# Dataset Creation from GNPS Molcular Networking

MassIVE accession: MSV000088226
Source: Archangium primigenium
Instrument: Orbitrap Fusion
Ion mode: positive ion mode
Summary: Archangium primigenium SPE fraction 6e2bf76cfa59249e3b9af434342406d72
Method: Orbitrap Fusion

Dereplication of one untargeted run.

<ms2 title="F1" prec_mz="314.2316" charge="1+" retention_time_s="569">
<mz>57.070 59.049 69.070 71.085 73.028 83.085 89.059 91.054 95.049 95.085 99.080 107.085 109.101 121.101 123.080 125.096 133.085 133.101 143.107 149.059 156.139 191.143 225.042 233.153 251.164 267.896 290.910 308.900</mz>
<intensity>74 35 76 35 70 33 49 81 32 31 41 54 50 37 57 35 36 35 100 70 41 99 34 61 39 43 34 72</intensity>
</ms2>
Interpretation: Ion formula C17H32NO4+; adduct and structure open.
Fragment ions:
- 57.070 = C4H9+
- 59.049 = C3H7O+
- 69.070 = C5H9+
- 71.085 = C5H11+
- 73.028 = C3H5O2+
- 83.085 = C6H11+
- 91.054 = C7H7+
- 95.049 = C6H7O+
- 95.085 = C7H11+
- 99.080 = C6H11O+
- 107.085 = C8H11+
- 109.101 = C8H13+
- 121.101 = C9H13+
- 123.080 = C8H11O+
- 125.096 = C8H13O+
- 143.107 = C8H15O2+
- 149.059 = C9H9O2+
- 156.139 = C9H18NO+
- 233.153 = C15H21O2+
- 251.164 = C15H23O3+

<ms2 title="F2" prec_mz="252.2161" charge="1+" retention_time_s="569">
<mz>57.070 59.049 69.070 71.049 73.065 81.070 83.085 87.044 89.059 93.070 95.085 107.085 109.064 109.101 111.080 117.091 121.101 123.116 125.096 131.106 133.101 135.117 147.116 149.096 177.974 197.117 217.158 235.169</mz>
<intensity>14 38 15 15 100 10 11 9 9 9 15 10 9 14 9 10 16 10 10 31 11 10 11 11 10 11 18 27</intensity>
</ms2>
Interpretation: Likely formula C12H26O4 ([M+NH4]+, ion C12H30NO4+). Class: Organooxygen compounds.
Fragment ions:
- 57.070 = C4H9+
- 59.049 = C3H7O+
- 69.070 = C5H9+
- 71.049 = C4H7O+
- 73.065 = C4H9O+
- 81.070 = C6H9+
- 83.085 = C6H11+
- 87.044 = C4H7O2+
- 89.059 = C4H9O2+
- 93.070 = C7H9+
- 95.085 = C7H11+
- 107.085 = C8H11+
- 109.064 = C7H9O+
- 109.101 = C8H13+
- 111.080 = C7H11O+
- 117.091 = C6H13O2+
- 121.101 = C9H13+
- 123.116 = C9H15+
- 125.096 = C8H13O+
- 131.106 = C7H15O2+
- 135.117 = C10H15+

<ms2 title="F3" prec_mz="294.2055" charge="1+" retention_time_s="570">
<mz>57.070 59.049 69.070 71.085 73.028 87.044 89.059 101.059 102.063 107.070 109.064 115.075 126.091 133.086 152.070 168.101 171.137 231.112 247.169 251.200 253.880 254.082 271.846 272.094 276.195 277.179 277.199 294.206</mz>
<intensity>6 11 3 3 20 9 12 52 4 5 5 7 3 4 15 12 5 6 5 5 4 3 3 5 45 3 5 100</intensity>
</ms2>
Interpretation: Ion formula C17H28NO3+; adduct and structure open.
Fragment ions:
- 57.070 = C4H9+
- 59.049 = C3H7O+
- 69.070 = C5H9+
- 71.085 = C5H11+
- 73.028 = C3H5O2+
- 87.044 = C4H7O2+
- 101.059 = C5H9O2+
- 107.070 = C4H11O3+
- 109.064 = C7H9O+
- 115.075 = C6H11O2+
- 126.091 = C7H12NO+
- 152.070 = C8H10NO2+
- 168.101 = C9H14NO2+
- 171.137 = C10H19O2+
- 247.169 = C16H23O2+
- 251.200 = C16H27O2+
- 276.195 = C17H26NO2+
- 277.179 = C17H25O3+
- 294.206 = precursor

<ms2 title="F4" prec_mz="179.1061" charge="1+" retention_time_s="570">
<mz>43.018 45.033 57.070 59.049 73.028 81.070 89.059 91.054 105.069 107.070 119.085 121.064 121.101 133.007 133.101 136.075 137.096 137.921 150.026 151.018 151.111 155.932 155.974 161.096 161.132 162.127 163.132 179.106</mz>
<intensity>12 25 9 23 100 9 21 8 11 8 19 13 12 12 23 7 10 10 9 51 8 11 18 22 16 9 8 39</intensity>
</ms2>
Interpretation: Likely formula C11H14O2 ([M+H]+, ion C11H15O2+).
Fragment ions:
- 43.018 = C2H3O+
- 45.033 = C2H5O+
- 57.070 = C4H9+
- 59.049 = C3H7O+
- 73.028 = C3H5O2+
- 81.070 = C6H9+
- 91.054 = C7H7+
- 105.069 = C8H9+
- 119.085 = C9H11+
- 121.064 = C8H9O+
- 121.101 = C9H13+
- 137.096 = C9H13O+
- 151.111 = C10H15O+
- 161.096 = C11H13O+
- 179.106 = precursor

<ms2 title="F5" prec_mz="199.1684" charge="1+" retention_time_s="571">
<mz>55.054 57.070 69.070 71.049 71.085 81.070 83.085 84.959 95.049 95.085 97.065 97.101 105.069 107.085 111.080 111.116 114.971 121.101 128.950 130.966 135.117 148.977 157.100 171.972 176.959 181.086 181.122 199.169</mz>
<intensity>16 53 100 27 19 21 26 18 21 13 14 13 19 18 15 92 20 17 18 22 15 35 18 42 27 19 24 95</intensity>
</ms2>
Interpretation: Ion formula C12H23O2+; adduct and structure open.
Fragment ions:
- 55.054 = C4H7+
- 57.070 = C4H9+
- 69.070 = C5H9+
- 71.049 = C4H7O+
- 71.085 = C5H11+
- 81.070 = C6H9+
- 83.085 = C6H11+
- 95.049 = C6H7O+
- 95.085 = C7H11+
- 97.065 = C6H9O+
- 97.101 = C7H13+
- 105.069 = C8H9+
- 107.085 = C8H11+
- 111.080 = C7H11O+
- 111.116 = C8H15+
- 121.101 = C9H13+
- 135.117 = C10H15+
- 199.169 = precursor

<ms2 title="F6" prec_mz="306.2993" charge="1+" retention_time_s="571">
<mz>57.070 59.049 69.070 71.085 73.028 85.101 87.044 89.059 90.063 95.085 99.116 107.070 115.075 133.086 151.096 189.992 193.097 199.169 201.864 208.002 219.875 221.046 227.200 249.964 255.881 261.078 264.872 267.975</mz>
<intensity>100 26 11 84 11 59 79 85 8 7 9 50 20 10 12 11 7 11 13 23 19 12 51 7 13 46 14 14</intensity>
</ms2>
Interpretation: Likely formula C17H36O3 ([M+NH4]+, ion C17H40NO3+).
Fragment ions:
- 57.070 = C4H9+
- 59.049 = C3H7O+
- 69.070 = C5H9+
- 71.085 = C5H11+
- 73.028 = C3H5O2+
- 85.101 = C6H13+
- 87.044 = C4H7O2+
- 95.085 = C7H11+
- 99.116 = C7H15+
- 107.070 = C4H11O3+
- 115.075 = C6H11O2+

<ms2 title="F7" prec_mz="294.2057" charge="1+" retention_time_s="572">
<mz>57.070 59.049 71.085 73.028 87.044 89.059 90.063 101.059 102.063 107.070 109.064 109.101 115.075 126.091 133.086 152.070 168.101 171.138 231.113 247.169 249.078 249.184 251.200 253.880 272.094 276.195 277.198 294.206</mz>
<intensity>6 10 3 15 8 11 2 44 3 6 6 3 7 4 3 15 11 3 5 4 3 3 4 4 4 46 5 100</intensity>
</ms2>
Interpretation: Ion formula C17H28NO3+; adduct and structure open.
Fragment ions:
- 57.070 = C4H9+
- 59.049 = C3H7O+
- 71.085 = C5H11+
- 73.028 = C3H5O2+
- 87.044 = C4H7O2+
- 101.059 = C5H9O2+
- 107.070 = C4H11O3+
- 109.064 = C7H9O+
- 109.101 = C8H13+
- 115.075 = C6H11O2+
- 126.091 = C7H12NO+
- 152.070 = C8H10NO2+
- 168.101 = C9H14NO2+
- 171.138 = C10H19O2+
- 247.169 = C16H23O2+
- 249.184 = C16H25O2+
- 251.200 = C16H27O2+
- 276.195 = C17H26NO2+
- 294.206 = precursor

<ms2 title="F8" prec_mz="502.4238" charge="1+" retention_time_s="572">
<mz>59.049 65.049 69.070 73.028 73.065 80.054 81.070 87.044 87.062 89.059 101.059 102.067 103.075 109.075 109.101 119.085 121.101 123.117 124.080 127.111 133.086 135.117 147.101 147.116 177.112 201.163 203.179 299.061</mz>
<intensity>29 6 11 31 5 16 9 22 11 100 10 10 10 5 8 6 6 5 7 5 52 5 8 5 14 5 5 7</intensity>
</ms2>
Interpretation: Likely formula C32H52O3 ([M+NH4]+, ion C32H56NO3+).
Fragment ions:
- 59.049 = C3H7O+
- 69.070 = C5H9+
- 73.028 = C3H5O2+
- 73.065 = C4H9O+
- 81.070 = C6H9+
- 87.044 = C4H7O2+
- 101.059 = C5H9O2+
- 103.075 = C5H11O2+
- 109.101 = C8H13+
- 119.085 = C9H11+
- 121.101 = C9H13+
- 123.117 = C9H15+
- 127.111 = C8H15O+
- 135.117 = C10H15+
- 147.101 = C7H15O3+
- 147.116 = C11H15+
- 201.163 = C15H21+
- 203.179 = C15H23+
